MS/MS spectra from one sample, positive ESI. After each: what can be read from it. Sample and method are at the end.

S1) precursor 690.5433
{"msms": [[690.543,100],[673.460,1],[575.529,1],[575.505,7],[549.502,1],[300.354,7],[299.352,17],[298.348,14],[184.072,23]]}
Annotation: Assigned ions: 575.505 C37H67O4+, 549.502 C32H70O4P+, 298.348 C20H44N+, 184.072 C5H15NO4P+. ether phosphatidylcholine; PC O-30:1; C38H76NO7P; [M+H]+. Sum composition; the individual chains are not resolved. Elutes at 351 s.

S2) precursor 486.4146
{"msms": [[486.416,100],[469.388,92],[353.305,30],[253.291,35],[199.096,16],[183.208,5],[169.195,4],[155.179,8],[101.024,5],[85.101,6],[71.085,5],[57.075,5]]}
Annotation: Fragments: 469.388 C28H53O5+, 353.305 C22H41O3+, 253.291 C18H37+, 199.096 C10H15O4+, 155.179 C11H23+, 85.101 C6H13+. Likely formula C28H52O5 ([M+NH4]+, ion C28H56NO5+). Elutes at 346 s.

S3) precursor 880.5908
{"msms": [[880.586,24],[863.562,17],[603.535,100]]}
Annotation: Fragment formulas: 863.562 C45H84O13P+, 603.535 C39H71O4+. Likely formula C45H83O13P ([M+NH4]+, ion C45H87NO13P+). Class: Glycerophospholipids. Elutes at 352 s.

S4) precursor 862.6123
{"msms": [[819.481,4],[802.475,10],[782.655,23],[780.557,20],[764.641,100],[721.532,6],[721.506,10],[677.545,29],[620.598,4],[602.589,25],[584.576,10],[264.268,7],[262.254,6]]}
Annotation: Fragment formulas: 782.655 C46H88NO8+, 764.641 C46H86NO7+, 602.589 C40H76NO2+. Lipid SHexCer 40:2;O2 (C46H87NO11S, [M+H]+); chains and positions are not fixed. Elutes at 378 s.

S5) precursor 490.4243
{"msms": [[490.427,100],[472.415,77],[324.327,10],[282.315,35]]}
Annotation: Assigned ions: 472.415 C31H54NO2+, 324.327 C21H42NO+, 282.315 C19H40N+. Composition C31H56NO3+; not identified further. Elutes at 346 s.

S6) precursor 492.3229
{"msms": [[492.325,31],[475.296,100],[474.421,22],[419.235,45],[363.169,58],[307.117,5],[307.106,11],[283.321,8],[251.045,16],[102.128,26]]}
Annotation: Composition C28H47NO4P+; not identified further. This ion alone may not settle the call. Elutes at 343 s.

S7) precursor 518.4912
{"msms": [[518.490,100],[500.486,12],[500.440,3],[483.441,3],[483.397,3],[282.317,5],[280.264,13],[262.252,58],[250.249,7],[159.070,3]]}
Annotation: Fragments: 500.486 C34H62NO+, 282.317 C19H40N+, 280.264 C18H34NO+, 262.252 C18H32N+. Likely formula C34H65NO3 ([M+H-H2O]+, ion C34H64NO2+). Elutes at 381 s.

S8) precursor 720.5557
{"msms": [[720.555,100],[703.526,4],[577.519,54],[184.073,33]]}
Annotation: Main product ions: 703.526 C39H76O8P+, 577.519 C37H69O4+, 184.073 C5H15NO4P+. Level 3: PC 31:0 | C39H78NO8P | [M+H]+. Elutes at 379 s.

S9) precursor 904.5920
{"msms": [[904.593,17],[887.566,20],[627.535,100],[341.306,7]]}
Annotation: Fragment formulas: 887.566 C47H84O13P+, 627.535 C41H71O4+, 341.306 C21H41O3+. Likely formula C47H83O13P ([M+NH4]+, ion C47H87NO13P+). Class: Glycerophospholipids. Elutes at 355 s.

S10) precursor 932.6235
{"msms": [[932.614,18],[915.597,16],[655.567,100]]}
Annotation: Peaks explained: 915.597 C49H88O13P+, 655.567 C43H75O4+. phosphatidylinositol; PI 40:4; C49H87O13P; [M+NH4]+. Elutes at 381 s.

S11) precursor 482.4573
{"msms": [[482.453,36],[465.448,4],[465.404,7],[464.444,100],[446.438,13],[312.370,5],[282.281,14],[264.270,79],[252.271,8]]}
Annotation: Fragments: 464.444 C30H58NO2+, 446.438 C30H56NO+, 282.281 C18H36NO+, 264.270 C18H34N+. Head-group and chain ions give ceramide: Cer 18:1;O2/12:0, C30H59NO3, [M+H]+. Elutes at 331 s.

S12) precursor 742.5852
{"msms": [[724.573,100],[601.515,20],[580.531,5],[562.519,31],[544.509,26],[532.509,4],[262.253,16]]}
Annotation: Main product ions: 724.573 C42H78NO8+, 562.519 C36H68NO3+. Likely formula C42H79NO9 ([M+H]+, ion C42H80NO9+). Class: Sphingolipids. Elutes at 364 s.

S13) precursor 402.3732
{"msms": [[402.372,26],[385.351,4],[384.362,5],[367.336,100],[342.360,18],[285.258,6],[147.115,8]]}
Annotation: Assigned ions: 384.362 C27H46N+, 367.336 C27H43+, 285.258 C21H33+. Composition C27H48NO+; not identified further. Class: Steroids and steroid derivatives. Elutes at 320 s.

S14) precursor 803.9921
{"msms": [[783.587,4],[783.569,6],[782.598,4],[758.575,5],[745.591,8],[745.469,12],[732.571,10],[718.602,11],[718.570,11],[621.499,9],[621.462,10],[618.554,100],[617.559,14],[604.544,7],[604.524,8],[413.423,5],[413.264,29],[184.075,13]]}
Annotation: No annotation. Elutes at 369 s.

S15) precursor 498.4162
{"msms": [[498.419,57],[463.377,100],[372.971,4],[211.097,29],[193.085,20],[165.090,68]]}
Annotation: Main product ions: 463.377 C29H51O4+, 211.097 C11H15O4+, 193.085 C11H13O3+, 165.090 C10H13O2+. Likely formula C29H52O5 ([M+NH4]+, ion C29H56NO5+). Elutes at 331 s.

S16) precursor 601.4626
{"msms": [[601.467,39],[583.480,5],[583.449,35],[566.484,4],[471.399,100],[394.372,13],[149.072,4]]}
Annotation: Likely formula C33H64N2O5S ([M+H]+, ion C33H65N2O5S+). Class: Fatty Acyls. Elutes at 349 s.
Ranked candidates for C33H64N2O5S [M+H]+: CCCCCCCCCCCCCCCCCCCCCC(=O)SCCNC(=O)CCNC(=O)C(O)C(C)(C)CO (in silico), p=19% | not listed, p=81%

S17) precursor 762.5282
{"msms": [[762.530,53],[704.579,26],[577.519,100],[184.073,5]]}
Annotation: Lipid: PS 34:1 (C40H76NO10P, [M+H]+). Elutes at 350 s.

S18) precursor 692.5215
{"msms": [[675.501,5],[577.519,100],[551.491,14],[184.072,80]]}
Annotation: Fragments are those of a phosphatidylcholine. Mass fits PC 29:0, C37H74NO8P, as [M+H]+. Sum composition; the individual chains are not resolved. Elutes at 379 s.

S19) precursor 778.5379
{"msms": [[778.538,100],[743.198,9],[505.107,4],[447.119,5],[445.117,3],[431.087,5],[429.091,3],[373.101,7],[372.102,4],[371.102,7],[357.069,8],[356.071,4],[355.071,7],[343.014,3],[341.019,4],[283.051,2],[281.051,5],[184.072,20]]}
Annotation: Assigned ions: 371.102 C20H20O5P+, 355.071 C19H16O5P+. phosphatidylcholine; PC 36:6; C44H76NO8P; [M+H]+. Elutes at 329 s.

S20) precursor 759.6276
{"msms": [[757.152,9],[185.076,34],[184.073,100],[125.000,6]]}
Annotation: No annotation. Elutes at 380 s.

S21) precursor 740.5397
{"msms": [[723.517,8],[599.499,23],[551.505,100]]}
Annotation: Fragment formulas: 723.517 C38H76O10P+, 551.505 C35H67O4+. PG 32:0, C38H75O10P, [M+NH4]+; phosphatidylglycerol (or its isomer BMP) by its class-specific fragments. Elutes at 347 s.

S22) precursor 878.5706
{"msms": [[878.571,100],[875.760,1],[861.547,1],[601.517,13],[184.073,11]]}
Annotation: Main product ions: 861.547 C45H82O13P+, 601.517 C39H69O4+, 184.073 C5H15NO4P+. Composition C45H85NO13P+; not identified further. Class: Glycerophospholipids. Elutes at 337 s.

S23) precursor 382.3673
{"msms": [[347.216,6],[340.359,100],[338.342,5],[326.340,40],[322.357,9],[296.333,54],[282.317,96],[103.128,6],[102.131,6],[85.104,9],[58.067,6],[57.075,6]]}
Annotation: Fragments: 340.359 C22H46NO+, 326.340 C21H44NO+, 296.333 C20H42N+, 282.317 C19H40N+. Composition C24H48NO2+; not identified further. Elutes at 363 s.

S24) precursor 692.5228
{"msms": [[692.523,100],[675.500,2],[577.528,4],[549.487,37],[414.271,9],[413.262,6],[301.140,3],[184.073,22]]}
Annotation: Assigned ions: 675.500 C37H72O8P+, 577.528 C34H74O4P+, 549.487 C35H65O4+, 301.140 C11H26O7P+, 184.073 C5H15NO4P+. [M+H]+ of PC 29:0, C37H74NO8P (rule-based lipid annotation). Elutes at 339 s.

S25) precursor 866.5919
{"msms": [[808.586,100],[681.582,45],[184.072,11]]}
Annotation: Assigned ions: 808.586 C46H83NO8P+, 184.072 C5H15NO4P+. Lipid PS 42:5 (C48H84NO10P, [M+H]+); chains and positions are not fixed. Elutes at 383 s.

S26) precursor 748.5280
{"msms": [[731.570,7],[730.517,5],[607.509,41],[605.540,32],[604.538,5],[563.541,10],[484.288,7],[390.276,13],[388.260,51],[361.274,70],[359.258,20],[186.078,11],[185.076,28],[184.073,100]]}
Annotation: Assigned ions: 388.260 C20H39NO4P+, 361.274 C23H37O3+, 184.073 C5H15NO4P+. Composition C43H75NO7P+; not identified further. Class: Glycerophospholipids. Elutes at 382 s.

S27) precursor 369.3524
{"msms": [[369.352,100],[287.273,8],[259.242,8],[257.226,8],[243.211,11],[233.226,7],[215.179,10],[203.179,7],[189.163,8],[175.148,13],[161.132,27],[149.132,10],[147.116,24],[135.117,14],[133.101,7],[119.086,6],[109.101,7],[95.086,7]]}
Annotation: Main product ions: 243.211 C18H27+, 175.148 C13H19+, 161.132 C12H17+, 149.132 C11H17+, 147.116 C11H15+, 135.117 C10H15+. Composition C27H45+; not identified further. Class: Steroids and steroid derivatives. Elutes at 361 s.

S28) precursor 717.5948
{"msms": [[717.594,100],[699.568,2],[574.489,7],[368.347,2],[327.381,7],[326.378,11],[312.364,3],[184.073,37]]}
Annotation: Main product ions: 326.378 C22H48N+, 312.364 C21H46N+, 184.073 C5H15NO4P+. Likely formula C40H81N2O6P ([M+H]+, ion C40H82N2O6P+). Class: Sphingolipids. Elutes at 329 s.

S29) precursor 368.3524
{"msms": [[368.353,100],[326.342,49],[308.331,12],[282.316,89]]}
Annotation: Fragments: 326.342 C21H44NO+, 282.316 C19H40N+. Composition C23H46NO2+; not identified further. Elutes at 333 s.

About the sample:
Sample origin: Mus musculus
Strain: C57BL/6
Treatment: control diet
Time: 24 weeks of age
Material: dorsal root ganglia
Dataset: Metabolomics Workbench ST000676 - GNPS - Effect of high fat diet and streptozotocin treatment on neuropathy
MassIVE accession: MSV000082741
